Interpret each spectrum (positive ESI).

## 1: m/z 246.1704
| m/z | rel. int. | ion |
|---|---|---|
| 169.0859 | 999 |  |
| 109.0650 | 792 | C7H9O+ |
| 229.1075 | 217 |  |
| 193.1222 | 205 | C12H17O2+ |
| 123.0805 | 154 |  |
| 211.1329 | 130 | C12H19O3+ |
| 127.0754 | 102 |  |
| 229.1428 | 95 | C12H21O4+ |
| 81.0700 | 89 | C6H9+ |
| 187.0963 | 82 | C9H15O4+ |
| 111.0442 | 67 | C6H7O2+ |
| 135.0804 | 59 | C9H11O+ |
| 141.0909 | 57 |  |
| 123.1168 | 52 |  |
| 183.1378 | 52 | C11H19O2+ |
| 101.0600 | 52 | C5H9O2+ |
| 147.1169 | 46 | C11H15+ |
| 175.1116 | 45 | C12H15O+ |
What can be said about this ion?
Composition C12H24NO4+; not identified further. RT = 289 s

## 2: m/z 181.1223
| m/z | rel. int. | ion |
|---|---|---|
| 123.0805 | 999 |  |
| 181.1221 | 476 | C11H17O2+ precursor |
| 121.1013 | 426 |  |
| 163.1117 | 245 | C11H15O+ |
| 107.0858 | 152 | C8H11+ |
| 135.1167 | 142 | C10H15+ |
| 95.0858 | 88 | C7H11+ |
| 116.9721 | 70 |  |
| 93.0701 | 65 | C7H9+ |
| 139.1116 | 55 | C9H15O+ |
| 105.0702 | 46 | C8H9+ |
| 139.0753 | 43 |  |
| 145.1012 | 42 | C11H13+ |
What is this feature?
Composition C11H17O2+; not identified further. May be an in-source fragment. RT = 293 s

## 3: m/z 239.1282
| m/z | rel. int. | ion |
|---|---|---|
| 193.1222 | 999 | C12H17O2+ |
| 181.0858 | 700 | C10H13O3+ |
| 97.0651 | 671 | C6H9O+ |
| 109.0651 | 618 | C7H9O+ |
| 85.0285 | 607 | C4H5O2+ |
| 123.0806 | 517 |  |
| 113.0600 | 433 | C6H9O2+ |
| 239.1275 | 427 | C13H19O4+ precursor |
| 221.1175 | 333 | C13H17O3+ |
| 109.1015 | 305 | C8H13+ |
| 179.1065 | 282 | C11H15O2+ |
| 121.1013 | 224 |  |
| 153.0910 | 214 | C9H13O2+ |
| 163.0753 | 210 | C10H11O2+ |
| 123.0442 | 189 | C7H7O2+ |
| 203.1065 | 188 | C13H15O2+ |
| 161.0961 | 186 | C11H13O+ |
| 137.0960 | 168 |  |
| 175.1117 | 165 | C12H15O+ |
| 165.1274 | 164 | C11H17O+ |
| 139.0753 | 156 |  |
| 151.1119 | 136 | C10H15O+ |
| 111.0807 | 129 | C7H11O+ |
| 95.0858 | 114 | C7H11+ |
| 135.0804 | 109 | C9H11O+ |
| 107.0858 | 100 | C8H11+ |
| 99.0443 | 94 | C5H7O2+ |
| 133.1011 | 93 | C10H13+ |
| 121.0649 | 92 | C8H9O+ |
| 165.0902 | 91 | C10H13O2+ |
| 89.0599 | 87 | C4H9O2+ |
| 125.0962 | 87 |  |
| 163.1117 | 86 | C11H15O+ |
| 101.0601 | 79 | C5H9O2+ |
| 111.0443 | 76 | C6H7O2+ |
| 119.0856 | 67 | C9H11+ |
What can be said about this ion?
Composition C13H19O4+; not identified further. RT = 294 s

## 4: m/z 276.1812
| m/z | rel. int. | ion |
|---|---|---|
| 195.1379 | 999 | C12H19O2+ |
| 131.0703 | 396 | C6H11O3+ |
| 111.0807 | 350 | C7H11O+ |
| 171.1015 | 328 | C9H15O3+ |
| 177.1273 | 303 | C12H17O+ |
| 97.0651 | 289 | C6H9O+ |
| 199.0961 | 275 | C10H15O4+ |
| 213.1485 | 256 | C12H21O3+ |
| 241.1073 | 254 |  |
| 113.0599 | 240 | C6H9O2+ |
| 59.0494 | 235 | C3H7O+ |
| 223.1334 | 228 | C13H19O3+ |
| 259.1544 | 205 | C13H23O5+ |
| 241.1443 | 179 | C13H21O4+ |
| 139.0753 | 177 |  |
| 111.0445 | 169 | C6H7O2+ |
| 153.0914 | 169 |  |
| 153.1272 | 155 | C10H17O+ |
| 99.0444 | 148 | C5H7O2+ |
| 115.0756 | 146 | C6H11O2+ |
| 123.0805 | 142 |  |
| 183.1015 | 142 | C10H15O3+ |
| 101.0600 | 140 | C5H9O2+ |
| 149.1325 | 131 | C11H17+ |
| 259.1185 | 127 |  |
| 181.0860 | 112 | C10H13O3+ |
| 109.0650 | 111 | C7H9O+ |
| 99.0806 | 111 | C6H11O+ |
| 127.0755 | 108 |  |
| 125.0963 | 104 |  |
| 83.0856 | 101 | C6H11+ |
| 95.0859 | 99 | C7H11+ |
| 121.0646 | 98 | C8H9O+ |
| 137.0961 | 97 |  |
| 121.1013 | 92 |  |
| 169.0857 | 88 |  |
Annotation?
Composition C13H26NO5+; not identified further. RT = 294 s

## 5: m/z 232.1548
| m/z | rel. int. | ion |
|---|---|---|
| 97.0651 | 999 | C6H9O+ |
| 99.0443 | 260 | C5H7O2+ |
| 95.0858 | 161 | C7H11+ |
| 101.0601 | 140 | C5H9O2+ |
| 123.0805 | 117 |  |
| 137.0959 | 98 |  |
| 215.1280 | 73 | C11H19O4+ |
| 109.1014 | 71 | C8H13+ |
| 115.0755 | 64 | C6H11O2+ |
| 69.0699 | 55 | C5H9+ |
| 157.0859 | 52 | C8H13O3+ |
| 79.0543 | 48 | C6H7+ |
| 125.0598 | 44 |  |
| 57.0337 | 40 | C3H5O+ |
Identity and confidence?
Composition C11H22NO4+; not identified further. RT = 296 s

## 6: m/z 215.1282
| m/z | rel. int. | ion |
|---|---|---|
| 97.0651 | 999 | C6H9O+ |
| 99.0443 | 334 | C5H7O2+ |
| 123.0805 | 188 |  |
| 95.0858 | 174 | C7H11+ |
| 101.0600 | 147 | C5H9O2+ |
| 215.1275 | 122 | C11H19O4+ precursor |
| 109.1014 | 93 | C8H13+ |
| 69.0699 | 92 | C5H9+ |
| 79.0543 | 91 | C6H7+ |
| 57.0337 | 85 | C3H5O+ |
| 59.0493 | 78 | C3H7O+ |
| 55.0545 | 73 | C4H7+ |
| 133.1012 | 67 | C10H13+ |
| 137.0960 | 62 |  |
| 115.0755 | 59 | C6H11O2+ |
| 121.1013 | 54 |  |
| 151.1118 | 54 | C10H15O+ |
| 67.0542 | 45 | C5H7+ |
| 179.1065 | 41 | C11H15O2+ |
Best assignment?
Composition C11H19O4+; not identified further. RT = 296 s

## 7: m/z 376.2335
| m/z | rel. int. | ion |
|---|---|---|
| 99.0443 | 999 | C5H7O2+ |
| 97.0651 | 756 | C6H9O+ |
| 157.0860 | 517 | C8H13O3+ |
| 115.0756 | 461 | C6H11O2+ |
| 123.0806 | 364 |  |
| 101.0601 | 338 | C5H9O2+ |
| 169.0859 | 177 |  |
| 109.0650 | 161 | C7H9O+ |
| 95.0857 | 156 | C7H11+ |
| 137.0960 | 155 |  |
| 341.1962 | 155 | C18H29O6+ |
| 139.1116 | 143 | C9H15O+ |
| 125.0597 | 130 |  |
| 121.1013 | 127 |  |
| 199.0962 | 110 | C10H15O4+ |
| 111.0808 | 100 | C7H11O+ |
| 111.0442 | 92 | C6H7O2+ |
| 113.0599 | 91 | C6H9O2+ |
| 153.0912 | 89 | C9H13O2+ |
| 55.0545 | 87 | C4H7+ |
| 141.0907 | 87 |  |
| 109.1014 | 76 | C8H13+ |
| 57.0338 | 75 | C3H5O+ |
| 203.0911 | 73 | C9H15O5+ |
| 139.0753 | 64 |  |
| 95.0495 | 61 | C6H7O+ |
| 73.0648 | 59 | C4H9O+ |
| 143.0706 | 59 | C7H11O3+ |
| 165.0912 | 57 | C10H13O2+ |
| 181.1225 | 55 | C11H17O2+ |
| 59.0494 | 54 | C3H7O+ |
| 155.1065 | 52 | C9H15O2+ |
| 99.0810 | 51 | C6H11O+ |
| 145.0497 | 51 | C6H9O4+ |
| 69.0699 | 49 | C5H9+ |
| 183.1016 | 49 | C10H15O3+ |
Identity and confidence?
Likely formula C18H30O7 ([M+NH4]+, ion C18H34NO7+). RT = 297 s

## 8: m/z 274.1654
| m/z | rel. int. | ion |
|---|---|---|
| 239.1278 | 999 | C13H19O4+ |
| 193.1222 | 647 | C12H17O2+ |
| 113.0599 | 619 | C6H9O2+ |
| 257.1383 | 553 | C13H21O5+ |
| 221.1172 | 435 | C13H17O3+ |
| 211.1328 | 430 | C12H19O3+ |
| 111.0806 | 374 | C7H11O+ |
| 101.0600 | 349 | C5H9O2+ |
| 111.0442 | 320 | C6H7O2+ |
| 97.0651 | 216 | C6H9O+ |
| 109.0650 | 206 | C7H9O+ |
| 169.1224 | 174 | C10H17O2+ |
| 274.1651 | 169 | C13H24NO5+ precursor |
| 123.0804 | 164 |  |
| 179.1067 | 162 | C11H15O2+ |
| 175.1118 | 152 | C12H15O+ |
| 151.1116 | 143 | C10H15O+ |
| 137.0960 | 136 |  |
| 169.0856 | 129 |  |
| 139.0752 | 121 |  |
| 95.0858 | 112 | C7H11+ |
| 197.1168 | 105 | C11H17O3+ |
| 147.1169 | 100 | C11H15+ |
| 99.0442 | 96 | C5H7O2+ |
| 109.1014 | 93 | C8H13+ |
| 199.0960 | 93 | C10H15O4+ |
| 183.1016 | 92 | C10H15O3+ |
| 203.1065 | 90 | C13H15O2+ |
| 125.0597 | 87 |  |
| 161.0958 | 76 | C11H13O+ |
| 181.0856 | 76 | C10H13O3+ |
| 107.0858 | 67 | C8H11+ |
| 239.0933 | 60 |  |
| 127.0754 | 59 |  |
| 123.1166 | 59 |  |
| 165.0915 | 57 | C10H13O2+ |
Identity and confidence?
Composition C13H24NO5+; not identified further. RT = 299 s

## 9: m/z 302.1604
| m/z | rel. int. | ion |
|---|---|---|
| 123.0805 | 999 |  |
| 99.0443 | 833 | C5H7O2+ |
| 167.0703 | 780 | C9H11O3+ |
| 209.1173 | 752 | C12H17O3+ |
| 137.0960 | 647 |  |
| 97.0650 | 547 | C6H9O+ |
| 139.0753 | 516 |  |
| 183.1013 | 493 | C10H15O3+ |
| 101.0601 | 469 | C5H9O2+ |
| 267.1599 | 462 |  |
| 109.1014 | 459 | C8H13+ |
| 165.0909 | 428 | C10H13O2+ |
| 113.0599 | 425 | C6H9O2+ |
| 127.0390 | 398 | C6H7O3+ |
| 121.1011 | 368 |  |
| 169.0858 | 362 |  |
| 111.0444 | 315 | C6H7O2+ |
| 179.1067 | 306 | C11H15O2+ |
| 109.0650 | 295 | C7H9O+ |
| 225.1126 | 283 | C12H17O4+ |
| 285.1344 | 263 | C14H21O6+ |
| 267.1241 | 262 | C14H19O5+ |
| 207.1018 | 243 | C12H15O3+ |
| 141.0908 | 241 |  |
| 227.0922 | 232 | C11H15O5+ |
| 157.0856 | 226 | C8H13O3+ |
| 125.0598 | 214 |  |
| 95.0857 | 209 | C7H11+ |
| 125.0961 | 208 |  |
| 111.0806 | 193 | C7H11O+ |
| 88.0757 | 182 |  |
| 249.1494 | 156 |  |
| 147.0799 | 142 | C10H11O+ |
| 153.0548 | 135 | C8H9O3+ |
| 302.1614 | 134 | C14H24NO6+ precursor |
| 161.1330 | 134 | C12H17+ |
Annotation?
Composition C14H24NO6+; not identified further. RT = 299 s

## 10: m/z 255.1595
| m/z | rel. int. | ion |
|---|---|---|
| 123.0805 | 999 |  |
| 137.0959 | 960 |  |
| 179.1065 | 765 | C11H15O2+ |
| 97.0651 | 705 | C6H9O+ |
| 159.1168 | 571 | C12H15+ |
| 95.0858 | 500 | C7H11+ |
| 177.1272 | 483 | C12H17O+ |
| 121.1012 | 370 |  |
| 101.0600 | 348 | C5H9O2+ |
| 197.1170 | 348 | C11H17O3+ |
| 99.0443 | 329 | C5H7O2+ |
| 109.1014 | 303 | C8H13+ |
| 237.1486 | 272 | C14H21O3+ |
| 139.0752 | 218 |  |
| 135.1168 | 201 | C10H15+ |
| 219.1377 | 193 | C14H19O2+ |
| 119.0856 | 186 | C9H11+ |
| 113.0599 | 178 | C6H9O2+ |
| 111.0443 | 170 | C6H7O2+ |
| 109.0650 | 150 | C7H9O+ |
| 139.1114 | 136 | C9H15O+ |
| 107.0858 | 130 | C8H11+ |
| 177.0912 | 122 | C11H13O2+ |
| 195.1013 | 118 | C11H15O3+ |
| 191.1068 | 115 | C12H15O2+ |
| 167.1068 | 114 | C10H15O2+ |
| 111.0807 | 108 | C7H11O+ |
| 255.1590 | 102 | C14H23O4+ precursor |
| 219.1023 | 102 |  |
| 67.0542 | 98 | C5H7+ |
| 149.0960 | 96 | C10H13O+ |
| 153.0909 | 95 | C9H13O2+ |
| 237.1122 | 95 |  |
| 93.0702 | 84 | C7H9+ |
| 59.0494 | 76 | C3H7O+ |
| 117.0549 | 74 | C5H9O3+ |
Annotation?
Composition C14H23O4+; not identified further. RT = 300 s

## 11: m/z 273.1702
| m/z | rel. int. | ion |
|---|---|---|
| 97.0651 | 999 | C6H9O+ |
| 95.0858 | 525 | C7H11+ |
| 101.0601 | 483 | C5H9O2+ |
| 123.0805 | 436 |  |
| 99.0443 | 393 | C5H7O2+ |
| 109.1016 | 205 | C8H13+ |
| 113.0601 | 199 | C6H9O2+ |
| 137.0959 | 196 |  |
| 111.0442 | 150 | C6H7O2+ |
| 208.9547 | 147 |  |
| 256.1261 | 128 |  |
| 121.1015 | 120 |  |
| 109.0652 | 110 | C7H9O+ |
| 179.1065 | 108 | C11H15O2+ |
| 115.0755 | 92 | C6H11O2+ |
| 59.0493 | 91 | C3H7O+ |
| 169.0860 | 91 |  |
| 168.1097 | 90 |  |
| 195.1008 | 85 | C11H15O3+ |
| 141.0908 | 83 |  |
| 273.1670 | 82 | C14H25O5+ precursor |
| 93.0701 | 79 | C7H9+ |
| 67.0543 | 76 | C5H7+ |
| 127.0755 | 76 |  |
| 119.0856 | 73 | C9H11+ |
| 167.1066 | 71 | C10H15O2+ |
| 95.0494 | 69 | C6H7O+ |
| 111.0807 | 67 | C7H11O+ |
| 210.1205 | 65 |  |
| 139.0750 | 65 |  |
| 55.0544 | 62 | C4H7+ |
| 112.0477 | 61 |  |
| 85.0651 | 60 | C5H9O+ |
| 157.0861 | 60 | C8H13O3+ |
| 99.0807 | 55 | C6H11O+ |
| 125.0963 | 53 |  |
Annotation?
Composition C14H25O5+; not identified further. RT = 300 s

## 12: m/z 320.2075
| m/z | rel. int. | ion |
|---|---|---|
| 113.0599 | 999 | C6H9O2+ |
| 97.0651 | 994 | C6H9O+ |
| 127.0754 | 478 |  |
| 99.0807 | 471 | C6H11O+ |
| 101.0600 | 332 | C5H9O2+ |
| 123.0805 | 303 |  |
| 99.0443 | 257 | C5H7O2+ |
| 95.0858 | 190 | C7H11+ |
| 115.0755 | 181 | C6H11O2+ |
| 125.0597 | 178 |  |
| 111.0806 | 132 | C7H11O+ |
| 59.0493 | 117 | C3H7O+ |
| 109.0650 | 109 | C7H9O+ |
| 57.0337 | 103 | C3H5O+ |
| 185.1169 | 100 | C10H17O3+ |
| 157.0859 | 94 | C8H13O3+ |
| 111.0442 | 90 | C6H7O2+ |
| 139.0751 | 88 |  |
| 125.0961 | 85 |  |
| 109.1015 | 84 | C8H13+ |
| 169.0854 | 81 |  |
| 143.0702 | 80 | C7H11O3+ |
| 137.0959 | 78 |  |
| 167.1066 | 74 | C10H15O2+ |
| 55.0545 | 73 | C4H7+ |
| 320.2066 | 68 | C15H30NO6+ precursor |
| 121.1012 | 64 |  |
| 183.1014 | 62 |  |
| 139.1115 | 61 | C9H15O+ |
| 81.0701 | 56 | C6H9+ |
| 227.1277 | 55 | C12H19O4+ |
| 107.0857 | 53 | C8H11+ |
| 165.0910 | 51 | C10H13O2+ |
| 155.1065 | 50 | C9H15O2+ |
| 69.0698 | 49 | C5H9+ |
| 303.1809 | 47 | C15H27O6+ |
Best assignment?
Likely formula C15H26O6 ([M+NH4]+, ion C15H30NO6+). RT = 301 s.
Structure candidates for C15H26O6 [M+NH4]+, most likely first: CC1(C)OCC(C2OC(C)(C)OC2C2COC(C)(C)O2)O1 (0.11); not listed (0.89)

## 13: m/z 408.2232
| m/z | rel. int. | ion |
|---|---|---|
| 97.0651 | 999 | C6H9O+ |
| 113.0600 | 533 | C6H9O2+ |
| 101.0601 | 475 | C5H9O2+ |
| 99.0442 | 455 | C5H7O2+ |
| 123.0806 | 398 |  |
| 109.0649 | 328 | C7H9O+ |
| 115.0756 | 290 | C6H11O2+ |
| 131.0703 | 270 | C6H11O3+ |
| 111.0806 | 217 | C7H11O+ |
| 59.0494 | 194 | C3H7O+ |
| 125.0597 | 185 |  |
| 95.0857 | 182 | C7H11+ |
| 83.0492 | 162 | C5H7O+ |
| 169.0855 | 158 |  |
| 127.0753 | 158 |  |
| 73.0650 | 141 | C4H9O+ |
| 71.0493 | 134 | C4H7O+ |
| 99.0810 | 133 | C6H11O+ |
| 95.0496 | 129 | C6H7O+ |
| 157.0864 | 129 | C8H13O3+ |
| 111.0445 | 128 | C6H7O2+ |
| 55.0547 | 115 | C4H7+ |
| 57.0339 | 113 | C3H5O+ |
| 85.0289 | 105 | C4H5O2+ |
| 93.0706 | 104 | C7H9+ |
| 137.0961 | 103 |  |
| 139.0757 | 102 |  |
| 141.0910 | 95 |  |
| 153.0917 | 94 | C9H13O2+ |
| 121.1016 | 93 |  |
| 85.0651 | 92 | C5H9O+ |
| 69.0701 | 92 | C5H9+ |
| 67.0544 | 90 | C5H7+ |
| 81.0701 | 88 | C6H9+ |
| 109.1015 | 81 | C8H13+ |
| 125.0964 | 80 |  |
What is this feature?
Likely formula C18H30O9 ([M+NH4]+, ion C18H34NO9+). RT = 302 s

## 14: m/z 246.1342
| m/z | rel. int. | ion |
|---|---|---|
| 169.0859 | 999 |  |
| 109.0651 | 865 | C7H9O+ |
| 229.1075 | 226 | C11H17O5+ |
| 193.1222 | 212 |  |
| 111.0807 | 179 | C7H11O+ |
| 211.1328 | 172 |  |
| 123.0806 | 160 |  |
| 101.0601 | 113 | C5H9O2+ |
| 229.1429 | 105 |  |
| 127.0753 | 96 |  |
| 81.0700 | 93 | C6H9+ |
| 123.1169 | 93 |  |
| 111.0443 | 91 | C6H7O2+ |
| 135.0805 | 89 | C9H11O+ |
| 107.0858 | 88 | C8H11+ |
| 71.0492 | 82 | C4H7O+ |
| 115.0755 | 81 | C6H11O2+ |
| 99.0443 | 79 | C5H7O2+ |
| 151.1118 | 77 | C10H15O+ |
| 187.0962 | 75 | C9H15O4+ |
| 141.0909 | 75 |  |
| 147.1169 | 72 |  |
| 109.1015 | 70 | C8H13+ |
| 97.0651 | 65 | C6H9O+ |
| 183.1379 | 52 |  |
| 93.0701 | 51 | C7H9+ |
| 165.1275 | 51 |  |
| 83.0856 | 50 | C6H11+ |
| 175.1116 | 46 |  |
| 195.1377 | 43 |  |
| 95.0857 | 42 | C7H11+ |
Annotation?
Likely formula C11H16O5 ([M+NH4]+, ion C11H20NO5+). RT = 304 s

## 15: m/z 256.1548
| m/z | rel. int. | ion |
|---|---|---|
| 111.0443 | 999 | C6H7O2+ |
| 239.1279 | 573 | C13H19O4+ |
| 111.0807 | 461 | C7H11O+ |
| 193.1222 | 290 | C12H17O2+ |
| 221.1173 | 130 | C13H17O3+ |
| 121.1013 | 116 |  |
| 109.0650 | 86 | C7H9O+ |
| 256.1550 | 55 | C13H22NO4+ precursor |
| 113.0599 | 51 | C6H9O2+ |
| 123.0805 | 42 |  |
Best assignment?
Likely formula C13H18O4 ([M+NH4]+, ion C13H22NO4+). RT = 306 s

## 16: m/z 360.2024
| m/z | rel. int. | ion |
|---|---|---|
| 97.0651 | 999 | C6H9O+ |
| 99.0443 | 990 | C5H7O2+ |
| 123.0805 | 864 |  |
| 139.0752 | 541 |  |
| 343.1748 | 515 | C17H27O7+ |
| 169.0858 | 430 |  |
| 109.0650 | 427 | C7H9O+ |
| 113.0599 | 413 | C6H9O2+ |
| 85.0286 | 411 | C4H5O2+ |
| 325.1649 | 400 | C17H25O6+ |
| 101.0600 | 393 | C5H9O2+ |
| 115.0754 | 364 | C6H11O2+ |
| 125.0599 | 361 |  |
| 165.0911 | 340 | C10H13O2+ |
| 111.0806 | 322 | C7H11O+ |
| 111.0442 | 319 | C6H7O2+ |
| 137.0961 | 313 |  |
| 95.0855 | 265 | C7H11+ |
| 167.0700 | 257 | C9H11O3+ |
| 179.1069 | 256 | C11H15O2+ |
| 60.0809 | 252 |  |
| 360.2043 | 252 | C17H30NO7+ precursor |
| 157.0863 | 245 | C8H13O3+ |
| 141.0909 | 228 |  |
| 307.1540 | 189 | C17H23O5+ |
| 83.0492 | 175 | C5H7O+ |
| 121.1013 | 170 |  |
| 88.0760 | 167 |  |
| 143.0701 | 166 | C7H11O3+ |
| 109.1013 | 165 | C8H13+ |
| 265.1433 | 161 | C15H21O4+ |
| 74.0964 | 158 |  |
| 167.1068 | 146 | C10H15O2+ |
| 107.0858 | 144 | C8H11+ |
| 155.0702 | 138 | C8H11O3+ |
| 307.1902 | 138 |  |
Annotation?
Composition C17H30NO7+; not identified further. RT = 308 s

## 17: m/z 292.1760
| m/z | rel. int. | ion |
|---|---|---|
| 115.0755 | 999 | C6H11O2+ |
| 97.0651 | 799 | C6H9O+ |
| 125.0597 | 299 |  |
| 101.0600 | 206 | C5H9O2+ |
| 169.0858 | 128 |  |
| 109.0650 | 115 | C7H9O+ |
| 69.0699 | 111 | C5H9+ |
| 143.0703 | 109 | C7H11O3+ |
| 57.0337 | 98 | C3H5O+ |
| 129.0912 | 82 | C7H13O2+ |
| 123.0804 | 81 |  |
| 99.0807 | 79 | C6H11O+ |
| 59.0493 | 71 | C3H7O+ |
| 251.0468 | 71 |  |
| 165.0909 | 67 | C10H13O2+ |
| 55.0545 | 66 | C4H7+ |
| 131.0701 | 58 | C6H11O3+ |
| 99.0445 | 55 | C5H7O2+ |
| 111.0444 | 52 | C6H7O2+ |
| 113.0598 | 44 | C6H9O2+ |
| 111.0808 | 42 | C7H11O+ |
Which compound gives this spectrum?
Likely formula C13H22O6 ([M+NH4]+, ion C13H26NO6+). RT = 309 s

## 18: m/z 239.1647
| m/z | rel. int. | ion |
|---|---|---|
| 123.0806 | 999 |  |
| 111.0443 | 310 | C6H7O2+ |
| 163.1117 | 309 | C11H15O+ |
| 113.0600 | 292 | C6H9O2+ |
| 121.1013 | 218 |  |
| 193.1223 | 143 | C12H17O2+ |
| 181.0860 | 130 | C10H13O3+ |
| 181.1223 | 130 | C11H17O2+ |
| 111.0807 | 119 | C7H11O+ |
| 109.1015 | 99 | C8H13+ |
| 125.0962 | 96 |  |
| 179.1067 | 93 | C11H15O2+ |
| 221.1179 | 84 |  |
| 97.0651 | 82 | C6H9O+ |
| 109.0651 | 81 | C7H9O+ |
| 221.1535 | 79 | C14H21O2+ |
| 239.1641 | 76 | C14H23O3+ precursor |
| 85.0285 | 76 | C4H5O2+ |
| 89.0599 | 75 |  |
| 95.0859 | 69 | C7H11+ |
| 203.1431 | 63 | C14H19O+ |
| 137.0959 | 63 |  |
| 139.1115 | 53 | C9H15O+ |
| 161.0961 | 51 | C11H13O+ |
| 107.0859 | 46 | C8H11+ |
| 203.1063 | 46 |  |
| 163.0757 | 43 |  |
| 139.0753 | 42 |  |
Best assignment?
Composition C14H23O3+; not identified further. RT = 312 s

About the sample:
Source given for the study: environmental samples
Mass spectrometer: Q Exactive
Method: positive mode, MS2 DDA, Q Exactive
Setting: pier surface seawater
Material: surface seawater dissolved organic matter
Extract: solid phase extraction (PPL)
Data set: DOM Inter-Lab LC-MS/MS study - SIO DOM sample
Tags: DOM, LC-MS/MS, Inter-Lab comparison
